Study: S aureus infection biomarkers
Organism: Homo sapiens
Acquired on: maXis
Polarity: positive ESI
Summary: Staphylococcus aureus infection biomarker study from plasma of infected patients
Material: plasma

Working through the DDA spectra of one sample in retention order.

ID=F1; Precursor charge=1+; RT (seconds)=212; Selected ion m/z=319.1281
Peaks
134.0592 | 9 <C8H8NO+>
162.0542 | 17 <C9H8NO2+>
170.0932 | 6
186.0892 | 7 <C12H12NO+>
187.0858 | 8 <C11H11N2O+>
188.0728 | 7
198.0847 | 7
199.1208 | 12 <C13H15N2+>
200.1072 | 14 <C13H14NO+>
210.0908 | 19 <C14H12NO+>
211.0884 | 10 <C13H11N2O+>
212.0986 | 15
213.1008 | 16 <C13H13N2O+>
214.0887 | 18
226.0757 | 13
227.0791 | 13 <C13H11N2O2+ (C3H8O3 lost)>
227.1173 | 42 <C14H15N2O+ (C2H4O4 lost)>
228.0992 | 18 <C14H14NO2+ (C2H5NO3 lost)>
238.0874 | 10 <C15H12NO2+ (CH7NO3 lost)>
239.0801 | 8 <C14H11N2O2+ (C2H8O3 lost)>
240.0882 | 22
241.0972 | 32 <C14H13N2O2+ (C2H6O3 lost)>
242.1017 | 9
255.1130 | 100 <C15H15N2O2+ (CH2O2 + H2O lost)>
256.0975 | 68 <C15H14NO3+ (CH5NO2 lost)>
257.0987 | 8
283.1089 | 8 <C16H15N2O3+ (2 H2O lost)>
302.1018 | 9 <C16H16NO5+ (NH3 lost)>
$$$$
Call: Ion C16H19N2O5+, likely [M+H]+ of C16H18N2O5; structure open.

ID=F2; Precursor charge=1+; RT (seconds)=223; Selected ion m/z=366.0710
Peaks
92.0491 | 10
108.0464 | 2
122.0590 | 12
137.0475 | 3
138.0518 | 2
140.0709 | 3
152.0701 | 15
153.0741 | 3
182.0305 | 2
216.0159 | 5
229.0205 | 4
289.0668 | 2
293.0716 | 9
294.0745 | 3
307.0919 | 4
318.0658 | 12 <C15H10F2N3O3+ (CH4S lost)>
319.0762 | 2
320.0317 | 3 <C14H8F2N3O2S+ (C2H6O lost)>
322.0473 | 2 <C14H10F2N3O2S+ (C2H4O lost)>
332.0762 | 2
333.0391 | 3
333.0858 | 3
334.0481 | 4 <C15H10F2N3O2S+ (CH4O lost)>
335.0503 | 5
336.0224 | 8 <C14H8F2N3O3S+ (C2H6 lost)>
337.0398 | 1
351.0510 | 4
366.0717 | 100 <C16H14F2N3O3S+ (precursor)>
$$$$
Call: Ion formula C16H14F2N3O3S+; adduct and structure open. Class: Benzimidazoles.

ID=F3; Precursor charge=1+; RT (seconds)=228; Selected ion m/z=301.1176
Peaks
182.0972 | 15 <C13H12N+>
183.0920 | 11 <C12H11N2+>
197.0704 | 15 <C12H9N2O+>
197.1079 | 22 <C13H13N2+>
198.0808 | 36
199.1208 | 13 <C13H15N2+>
210.0906 | 18 <C14H12NO+ (C2H5NO3 lost)>
211.0862 | 23 <C13H11N2O+ (C3H6O3 lost)>
211.1250 | 33
212.0930 | 31 <C10H14NO4+ (C6H3N lost)>
212.1286 | 26
213.1023 | 52 <C13H13N2O+ (C3H4O3 lost)>
214.1030 | 13
225.0648 | 23 <C13H9N2O2+ (C3H8O2 lost)>
225.1012 | 46 <C14H13N2O+ (C2H4O3 lost)>
226.0730 | 54
226.1064 | 16
227.0790 | 23
227.1180 | 42 <C14H15N2O+ (C2H2O3 lost)>
239.0853 | 16
239.1170 | 51 <C15H15N2O+ (CH2O3 lost)>
240.0872 | 30
240.1244 | 33
241.0962 | 100 <C14H13N2O2+ (C2H4O2 lost)>
242.1015 | 13
255.1115 | 52 <C15H15N2O2+ (CH2O2 lost)>
271.1421 | 16
299.1382 | 39
$$$$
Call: Ion formula C16H17N2O4+; adduct and structure open.

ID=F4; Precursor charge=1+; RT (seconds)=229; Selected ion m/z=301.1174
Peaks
170.0910 | 8
182.0946 | 6 <C13H12N+>
183.0916 | 6 <C12H11N2+>
184.0999 | 6
185.1068 | 10 <C12H13N2+>
197.0722 | 17 <C12H9N2O+>
198.0783 | 33
199.0856 | 10 <C12H11N2O+>
199.1215 | 8 <C13H15N2+>
209.1064 | 6 <C14H13N2+ (C2H4O4 lost)>
210.0907 | 11 <C14H12NO+ (C2H5NO3 lost)>
211.0869 | 17 <C13H11N2O+ (C3H6O3 lost)>
212.0941 | 35
213.1014 | 60 <C13H13N2O+ (C3H4O3 lost)>
214.1045 | 10
225.0656 | 24 <C13H9N2O2+ (C3H8O2 lost)>
225.1013 | 5 <C14H13N2O+ (C2H4O3 lost)>
226.0727 | 70
227.0776 | 16
227.1172 | 25 <C14H15N2O+ (C2H2O3 lost)>
229.0973 | 10 <C13H13N2O2+ (C3H4O2 lost)>
239.0815 | 7 <C14H11N2O2+ (C2H6O2 lost)>
240.0884 | 37
241.0964 | 100 <C14H13N2O2+ (C2H4O2 lost)>
242.0994 | 15
255.1121 | 27 <C15H15N2O2+ (CH2O2 lost)>
256.1166 | 5
283.1070 | 5 <C16H15N2O3+ (H2O lost)>
$$$$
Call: Ion formula C16H17N2O4+; adduct and structure open.

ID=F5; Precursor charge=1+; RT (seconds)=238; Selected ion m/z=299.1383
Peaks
183.0924 | 9 <C12H11N2+>
194.0952 | 10 <C14H12N+>
195.1046 | 10
197.1061 | 30 <C13H13N2+>
198.1131 | 14
211.0855 | 19 <C13H11N2O+ (C4H8O2 lost)>
211.1215 | 59 <C14H15N2+ (C3H4O3 lost)>
212.1014 | 16
212.1290 | 60
213.1360 | 11 <C14H17N2+ (C3H2O3 lost)>
224.0926 | 13
225.0707 | 11
225.1006 | 100 <C14H13N2O+ (C3H6O2 lost)>
226.1062 | 26
227.1151 | 13 <C14H15N2O+ (C3H4O2 lost)>
237.1053 | 10
239.1175 | 47 <C15H15N2O+ (C2H4O2 lost)>
240.0948 | 9
240.1255 | 32
241.0975 | 14 <C14H13N2O2+ (C3H6O lost)>
254.1175 | 14 <C16H16NO2+ (CH3NO lost)>
255.1137 | 19 <C15H15N2O2+ (C2H4O lost)>
256.1233 | 9
257.1282 | 17 <C15H17N2O2+ (C2H2O lost)>
271.1425 | 52 <C16H19N2O2+ (CO lost)>
283.1070 | 10 <C16H15N2O3+ (CH4 lost)>
284.1135 | 19
299.1371 | 58 <C17H19N2O3+ (precursor)>
$$$$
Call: Ion formula C17H19N2O3+; adduct and structure open.

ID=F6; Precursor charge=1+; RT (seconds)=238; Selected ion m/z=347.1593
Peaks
172.0770 | 5 <C11H10NO+>
187.1228 | 5 <C12H15N2+>
198.0879 | 5
199.1227 | 9 <C13H15N2+>
210.0918 | 12 <C14H12NO+>
211.0895 | 6
212.0963 | 10
213.1059 | 4
215.1170 | 42 <C13H15N2O+>
216.1216 | 4
224.1096 | 5
225.0794 | 21
226.0808 | 6
227.0826 | 12 <C13H11N2O2+>
227.1147 | 53
228.0893 | 10
228.1209 | 9
238.0855 | 9 <C15H12NO2+>
239.0848 | 6
240.0885 | 41
241.0934 | 15
241.1351 | 10 <C15H17N2O+>
242.1051 | 10
243.1094 | 8
255.1122 | 100 <C15H15N2O2+ (C3H8O3 lost)>
256.1155 | 23
269.1271 | 13 <C16H17N2O2+ (C2H6O3 lost)>
297.1226 | 17 <C17H17N2O3+ (CH6O2 lost)>
$$$$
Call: Ion C18H23N2O5+, likely [M+H]+ of C18H22N2O5; structure open.

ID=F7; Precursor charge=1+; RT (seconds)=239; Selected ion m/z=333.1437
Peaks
136.0754 | 12 <C8H10NO+>
174.0890 | 14
186.0897 | 12 <C12H12NO+>
191.0830 | 8
200.1057 | 14 <C13H14NO+>
210.0907 | 20 <C14H12NO+>
211.0844 | 8 <C13H11N2O+>
212.0947 | 18
213.1020 | 21 <C13H13N2O+>
214.0865 | 8 <C13H12NO2+>
225.1002 | 7 <C14H13N2O+>
226.0738 | 16
226.1119 | 8
227.0881 | 14 <C11H15O5+>
227.1168 | 38 <C14H15N2O+>
228.1001 | 14 <C14H14NO2+>
238.0868 | 13 <C15H12NO2+ (C2H9NO3 lost)>
240.0884 | 39
241.0963 | 56 <C14H13N2O2+ (C3H8O3 lost)>
242.1031 | 13 <C11H16NO5+ (C6H5N lost)>
243.1096 | 8
244.1155 | 10 <C11H18NO5+ (C6H3N lost)>
255.1119 | 100 <C15H15N2O2+ (C2H6O3 lost)>
256.0977 | 43 <C15H14NO3+ (C2H7NO2 lost)>
257.1006 | 9
266.0803 | 9 <C16H12NO3+ (CH9NO2 lost)>
268.0848 | 9
283.1080 | 25 <C16H15N2O3+ (CH6O2 lost)>
$$$$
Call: Ion formula C17H21N2O5+; adduct and structure open. Another ion of the same compound would help confirm this.

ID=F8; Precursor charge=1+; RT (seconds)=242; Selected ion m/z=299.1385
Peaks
181.0850 | 12 <C10H13O3+>
194.0959 | 10 <C14H12N+>
195.0967 | 8
196.1048 | 8
197.1064 | 29 <C13H13N2+>
198.1107 | 14
211.0856 | 17 <C13H11N2O+ (C4H8O2 lost)>
211.1216 | 46 <C14H15N2+ (C3H4O3 lost)>
212.0982 | 10
212.1298 | 53
213.0988 | 14
223.0959 | 9
224.0967 | 13
225.1014 | 100 <C14H13N2O+ (C3H6O2 lost)>
226.1051 | 21
239.1181 | 47 <C15H15N2O+ (C2H4O2 lost)>
240.1242 | 30
241.0961 | 16 <C14H13N2O2+ (C3H6O lost)>
253.1364 | 10
254.1212 | 10
255.1125 | 21 <C15H15N2O2+ (C2H4O lost)>
256.1189 | 11
257.1299 | 10 <C15H17N2O2+ (C2H2O lost)>
271.1433 | 47 <C16H19N2O2+ (CO lost)>
272.1435 | 9
284.1140 | 11
285.1176 | 8
299.1367 | 59 <C17H19N2O3+ (precursor)>
$$$$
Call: Ion formula C17H19N2O3+; adduct and structure open.

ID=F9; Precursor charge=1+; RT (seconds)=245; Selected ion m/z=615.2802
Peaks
224.1070 | 8 <C15H14NO+>
225.1062 | 10 <C7H17N2O6+>
227.1161 | 8 <C14H15N2O+>
241.1058 | 4
241.1330 | 4
255.1121 | 100 <C15H15N2O2+>
256.1154 | 16
267.1150 | 4
283.1076 | 21
284.1211 | 9 <C12H18N3O5+>
285.1232 | 39
286.1277 | 12
299.1378 | 25 <C17H19N2O3+>
300.1436 | 13 <C14H22NO6+>
301.1540 | 26 <C17H21N2O3+>
302.1606 | 3
315.1346 | 58
316.1356 | 9
320.1238 | 3
393.1479 | 3
425.1683 | 4 <C23H25N2O6+>
615.2883 | 4
$$$$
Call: Ion C34H39N4O7+, likely [M+H]+ of C34H38N4O7; structure open.

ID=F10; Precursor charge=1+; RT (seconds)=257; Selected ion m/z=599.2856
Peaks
225.0997 | 7
227.1178 | 11 <C14H15N2O+>
236.1068 | 7 <C16H14NO+>
238.1079 | 5 <C12H16NO4+>
239.1165 | 7 <C15H15N2O+>
241.1389 | 9 <C8H21N2O6+>
252.1004 | 5 <C16H14NO2+>
264.1041 | 6 <C17H14NO2+>
267.1127 | 18 <C16H15N2O2+>
271.1073 | 5 <C15H15N2O3+>
281.1253 | 6
285.1187 | 15 <C11H17N4O5+>
286.1311 | 5 <C19H16N3+>
287.1389 | 13
296.1259 | 17
298.1241 | 6
299.1379 | 100 <C17H19N2O3+>
300.1430 | 27
301.1518 | 21
313.1530 | 38
314.1563 | 5
435.2031 | 5
447.1924 | 5
491.2065 | 5
508.2160 | 6 <C31H30N3O4+ (C3H9NO2 lost)>
582.2639 | 23 <C34H36N3O6+ (NH3 lost)>
583.2607 | 16
599.2935 | 12
$$$$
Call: Ion C34H39N4O6+, likely [M+H]+ of C34H38N4O6; structure open. Class: Tetrapyrroles and derivatives.

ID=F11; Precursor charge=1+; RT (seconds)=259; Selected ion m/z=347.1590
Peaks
198.0802 | 6
199.1224 | 3
210.0906 | 10 <C14H12NO+>
211.0887 | 4
212.0962 | 11
213.1012 | 19 <C13H13N2O+>
214.1048 | 3
225.0660 | 5
226.0731 | 34
227.0794 | 11
227.1171 | 22 <C14H15N2O+>
228.1194 | 3
229.0960 | 12 <C13H13N2O2+>
238.0850 | 6 <C15H12NO2+>
239.0825 | 4
240.0886 | 31
241.0962 | 100 <C14H13N2O2+>
242.0993 | 16
255.1118 | 76 <C15H15N2O2+ (C3H8O3 lost)>
256.1153 | 13
266.0802 | 5 <C16H12NO3+ (C2H11NO2 lost)>
268.0839 | 7
283.1064 | 39 <C16H15N2O3+ (C2H8O2 lost)>
284.1091 | 7
$$$$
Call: Ion C18H23N2O5+, likely [M+H]+ of C18H22N2O5; structure open.

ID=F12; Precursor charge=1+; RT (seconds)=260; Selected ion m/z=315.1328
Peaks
184.1042 | 8
185.1063 | 7 <C12H13N2+>
197.0735 | 11
198.0782 | 24
199.0856 | 9 <C12H11N2O+>
199.1216 | 9 <C13H15N2+>
209.1063 | 9 <C14H13N2+>
210.0898 | 15 <C14H12NO+>
211.0862 | 16 <C13H11N2O+>
211.1224 | 7 <C14H15N2+>
212.0938 | 32
212.1254 | 7
213.1013 | 49 <C13H13N2O+>
225.0659 | 20 <C13H9N2O2+ (C4H10O2 lost)>
225.1019 | 12 <C14H13N2O+ (C3H6O3 lost)>
226.0731 | 61
227.0791 | 17
227.1175 | 36 <C14H15N2O+ (C3H4O3 lost)>
229.0962 | 11 <C13H13N2O2+ (C4H6O2 lost)>
239.0805 | 9 <C14H11N2O2+ (C3H8O2 lost)>
239.1165 | 9 <C15H15N2O+ (C2H4O3 lost)>
240.0887 | 38
241.0961 | 100 <C14H13N2O2+ (C3H6O2 lost)>
242.1003 | 15
255.1116 | 35 <C15H15N2O2+ (C2H4O2 lost)>
256.1157 | 10
283.1079 | 10 <C16H15N2O3+ (CH4O lost)>
299.1382 | 10
$$$$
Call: Ion C17H19N2O4+, likely [M+H]+ of C17H18N2O4; structure open.

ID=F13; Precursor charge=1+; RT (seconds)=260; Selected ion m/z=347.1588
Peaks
198.0809 | 6
210.0909 | 4 <C14H12NO+>
212.0947 | 8
213.1011 | 21 <C13H13N2O+>
214.1042 | 3
225.0668 | 5
226.0730 | 34
227.0776 | 7
227.1169 | 13 <C14H15N2O+>
229.0963 | 13 <C13H13N2O2+>
240.0888 | 21
241.0960 | 100 <C14H13N2O2+>
242.0992 | 14
255.1118 | 32 <C15H15N2O2+ (C3H8O3 lost)>
256.1155 | 5
283.1062 | 29 <C16H15N2O3+ (C2H8O2 lost)>
284.1084 | 5
$$$$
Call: Ion C18H23N2O5+, likely [M+H]+ of C18H22N2O5; structure open.

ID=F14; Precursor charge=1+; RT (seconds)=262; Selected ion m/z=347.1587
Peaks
174.0909 | 8 <C11H12NO+>
198.0779 | 8
209.1067 | 6 <C14H13N2+>
210.0905 | 11 <C14H12NO+>
211.0905 | 8
212.0968 | 17
213.1015 | 42 <C13H13N2O+>
214.1053 | 9
224.1063 | 20 <C15H14NO+>
225.0672 | 7
225.1040 | 17 <C14H13N2O+>
226.0739 | 39
226.1072 | 15 <C11H16NO4+>
227.0810 | 10 <C13H11N2O2+>
227.1169 | 27 <C14H15N2O+>
229.0981 | 12 <C13H13N2O2+>
240.0888 | 26
241.0959 | 100 <C14H13N2O2+>
241.1323 | 21 <C15H17N2O+>
242.1011 | 20
255.1121 | 46 <C15H15N2O2+ (C3H8O3 lost)>
256.1170 | 7
268.0917 | 8
283.1065 | 35 <C16H15N2O3+ (C2H8O2 lost)>
284.1142 | 7
285.1214 | 26 <C16H17N2O3+ (C2H6O2 lost)>
286.1297 | 12
299.1375 | 8 <C17H19N2O3+ (CH4O2 lost)>
$$$$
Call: Ion C18H23N2O5+, likely [M+H]+ of C18H22N2O5; structure open.

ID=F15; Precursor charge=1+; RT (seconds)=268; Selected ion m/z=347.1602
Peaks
182.0948 | 5 <C13H12N+>
184.1111 | 5 <C13H14N+>
198.0811 | 7
199.1214 | 7 <C13H15N2+>
210.0915 | 17 <C14H12NO+>
211.0888 | 6
212.1007 | 13
213.1010 | 19 <C13H13N2O+>
225.1015 | 7 <C14H13N2O+>
226.0742 | 16
226.1078 | 8 <C11H16NO4+>
227.0776 | 6
227.1178 | 43 <C14H15N2O+>
228.1208 | 6
238.0844 | 5 <C15H12NO2+>
240.0892 | 20
241.0966 | 85 <C14H13N2O2+>
241.1320 | 20 <C15H17N2O+>
242.0986 | 11
242.1345 | 5
255.1115 | 100 <C15H15N2O2+ (C3H8O3 lost)>
256.1153 | 17
267.1117 | 6 <C16H15N2O2+ (C2H8O3 lost)>
273.1580 | 5 <C16H21N2O2+ (C2H2O3 lost)>
283.1068 | 48 <C16H15N2O3+ (C2H8O2 lost)>
284.1120 | 9
285.1249 | 5 <C16H17N2O3+ (C2H6O2 lost)>
299.1358 | 6 <C17H19N2O3+ (CH4O2 lost)>
$$$$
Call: Ion C18H23N2O5+, likely [M+H]+ of C18H22N2O5; structure open.

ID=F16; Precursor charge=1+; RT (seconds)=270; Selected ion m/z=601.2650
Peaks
243.1129 | 6 <C14H15N2O2+>
285.1214 | 10
299.1381 | 100 <C17H19N2O3+>
300.1416 | 17
303.1335 | 6
$$$$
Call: Ion formula C33H37N4O7+; adduct and structure open. Class: Tetrapyrroles and derivatives.

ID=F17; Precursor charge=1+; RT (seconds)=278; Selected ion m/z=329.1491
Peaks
182.0931 | 7
184.0976 | 7 <C9H14NO3+>
186.0912 | 6 <C12H12NO+>
196.0746 | 6 <C13H10NO+>
199.1219 | 24 <C13H15N2+>
200.1261 | 6
210.0905 | 10 <C14H12NO+>
211.0881 | 14 <C13H11N2O+>
211.1234 | 8 <C14H15N2+>
212.0957 | 22
212.1307 | 9
213.0959 | 12
225.1047 | 10
226.0718 | 11
226.1075 | 7 <C11H16NO4+>
227.1164 | 100 <C14H15N2O+>
228.1205 | 21
239.1154 | 13 <C15H15N2O+ (C3H6O3 lost)>
240.0881 | 12
241.0957 | 15 <C14H13N2O2+ (C4H8O2 lost)>
241.1307 | 15
255.1118 | 61 <C15H15N2O2+ (C3H6O2 lost)>
256.1144 | 12
269.1272 | 10 <C16H17N2O2+ (C2H4O2 lost)>
271.1432 | 10 <C16H19N2O2+ (C2H2O2 lost)>
283.1118 | 6
299.1389 | 18 <C17H19N2O3+ (CH2O lost)>
301.1537 | 7 <C17H21N2O3+ (CO lost)>
$$$$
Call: Ion C18H21N2O4+, likely [M+H]+ of C18H20N2O4; structure open.
Ranked candidates for C18H20N2O4 [M+H]+: C=CC1=C(C)C(=O)NC1=Cc1[nH]c(C=O)c(CCC(=O)OC)c1C (18%) | C=CC1=C(C)C(=Cc2[nH]c(C=O)c(CCC(=O)OC)c2C)NC1=O (6%) | CCC1=C2CCc3c([nH]c(C=O)c3CCC(=O)OC)C=C2NC1=O (3%) | none of these (73%)

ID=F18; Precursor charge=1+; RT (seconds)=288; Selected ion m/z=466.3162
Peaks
145.1008 | 11 <C11H13+>
147.1151 | 21 <C11H15+>
157.1011 | 19 <C12H13+>
158.0806 | 37 <C7H12NO3+>
159.1184 | 21
185.1303 | 15 <C14H17+>
187.1480 | 11 <C14H19+>
197.1314 | 11 <C15H17+>
199.1469 | 31 <C15H19+>
200.1514 | 10
209.1313 | 50 <C16H17+>
211.1490 | 18 <C16H19+>
213.1633 | 30 <C16H21+>
214.1659 | 14
225.1603 | 26
227.1427 | 46 <C16H19O+>
227.1765 | 28 <C17H23+>
237.1644 | 12 <C18H21+>
241.1933 | 14 <C18H25+>
243.1724 | 14 <C17H23O+>
295.2430 | 11
299.1385 | 16
319.2421 | 60 <C24H31+>
320.2481 | 16
337.2518 | 100 <C24H33O+>
338.2527 | 26
412.2843 | 98 <C26H38NO3+ (3 H2O lost)>
413.2865 | 28
$$$$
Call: Formula C26H43NO6, ion [M+H]+. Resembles glycocholic acid (CC(CCC(=O)NCC(=O)O)C1CCC2C3C(O)CC4CC(O)CCC4(C)C3CC(O)C12C) but not peak for peak; possibly an isomer. Class: Lipids and lipid-like molecules > Steroids and steroid derivatives.

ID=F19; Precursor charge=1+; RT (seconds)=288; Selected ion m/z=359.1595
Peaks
198.1160 | 4
211.0867 | 10 <C13H11N2O+>
211.1236 | 6 <C14H15N2+>
212.1019 | 5
212.1312 | 6
224.0923 | 11 <C11H14NO4+>
225.1003 | 18 <C14H13N2O+>
226.1070 | 18 <C11H16NO4+>
227.1173 | 14 <C14H15N2O+>
238.1046 | 5 <C12H16NO4+>
239.1174 | 33 <C15H15N2O+>
240.1245 | 11
241.0974 | 8 <C14H13N2O2+>
241.1336 | 21 <C15H17N2O+>
253.1316 | 5 <C16H17N2O+>
255.1131 | 9 <C15H15N2O2+>
256.1216 | 5
257.1238 | 6
267.1119 | 8 <C16H15N2O2+ (C3H8O3 lost)>
271.1437 | 28 <C16H19N2O2+ (C3H4O3 lost)>
281.1278 | 4 <C17H17N2O2+ (C2H6O3 lost)>
283.1043 | 7 <C16H15N2O3+ (C3H8O2 lost)>
285.1239 | 7 <C16H17N2O3+ (C3H6O2 lost)>
286.1312 | 6
299.1382 | 100 <C17H19N2O3+ (C2H4O2 lost)>
300.1441 | 21
313.1501 | 8 <C18H21N2O3+ (CH2O2 lost)>
359.1606 | 11 <C19H23N2O5+ (precursor)>
$$$$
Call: Ion C19H23N2O5+, likely [M+H]+ of C19H22N2O5; structure open.

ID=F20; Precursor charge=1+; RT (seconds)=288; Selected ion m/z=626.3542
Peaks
135.1164 | 5 <C10H15+>
158.0819 | 12 <C7H12NO3+>
161.1300 | 8
175.1463 | 8 <C13H19+>
189.1608 | 5
201.1630 | 25 <C15H21+>
213.1622 | 6 <C16H21+>
215.1796 | 18 <C16H23+>
225.1629 | 4 <C17H21+>
229.1609 | 6
238.1451 | 7 <C13H20NO3+>
243.2098 | 6 <C18H27+>
252.1607 | 6 <C14H22NO3+>
253.1938 | 6 <C19H25+>
257.1894 | 5 <C18H25O+>
264.1600 | 5 <C15H22NO3+>
299.1399 | 5 <C22H19O+>
321.2572 | 15 <C24H33+>
339.2669 | 36 <C24H35O+>
340.2722 | 9
381.3118 | 9 <C27H41O+>
399.3206 | 11 <C27H43O2+>
414.2986 | 100 <C26H40NO3+>
415.3028 | 25
432.3091 | 6 <C26H42NO4+>
541.0099 | 9
623.0329 | 48
624.0353 | 18
$$$$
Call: Ion C32H52NO11+, likely [M+H]+ of C32H51NO11; structure open. Class: Steroids and steroid derivatives.
Ranked candidates for C32H51NO11 [M+H]+: Glycochenodeoxycholic acid 3-glucuronide, CC(CCC(=O)NCC(=O)O)C1CCC2C3C(O)CC4CC(OC5OC(C(=O)O)C(O)C(O)C5O)CCC4(C)C3CCC12C (23%) | CC(CCC(=O)NCC(=O)O)C1CCC2C3CCC4CC(OC5OC(C(=O)O)C(O)C(O)C5O)CCC4(C)C3CC(O)C12C (in silico) (13%) | none of these (64%)

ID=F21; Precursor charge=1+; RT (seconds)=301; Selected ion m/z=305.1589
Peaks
111.0069 | 35 <C5H3O3+>
112.0101 | 4
129.0171 | 67 <C5H5O4+>
130.0210 | 6
139.0020 | 100
140.0061 | 7
157.0130 | 23 <C6H5O5+>
185.0806 | 5 <C9H13O4+>
$$$$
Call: Ion C14H25O7+, likely [M+H]+ of C14H24O7; structure open. Class: Carboxylic acids and derivatives.
Ranked candidates for C14H24O7 [M+H]+: CCCCOC(=O)CC(O)(CC(=O)OCC)C(=O)OCC (6%) | 5-butoxy-3-butoxycarbonyl-3-hydroxy-5-oxopentanoic acid, CCCCOC(=O)CC(O)(CC(=O)O)C(=O)OCCCC (5%) | 1,3-Dibutyl citrate, CCCCOC(=O)CC(O)(CC(=O)OCCCC)C(=O)O (5%) | none of these (84%)

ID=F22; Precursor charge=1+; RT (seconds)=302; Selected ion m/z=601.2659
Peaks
243.1121 | 5 <C14H15N2O2+>
271.1445 | 4
285.1227 | 12 <C16H17N2O3+>
299.1384 | 100 <C17H19N2O3+>
300.1418 | 19
303.1320 | 6
$$$$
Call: Ion formula C33H37N4O7+; adduct and structure open. Class: Tetrapyrroles and derivatives.
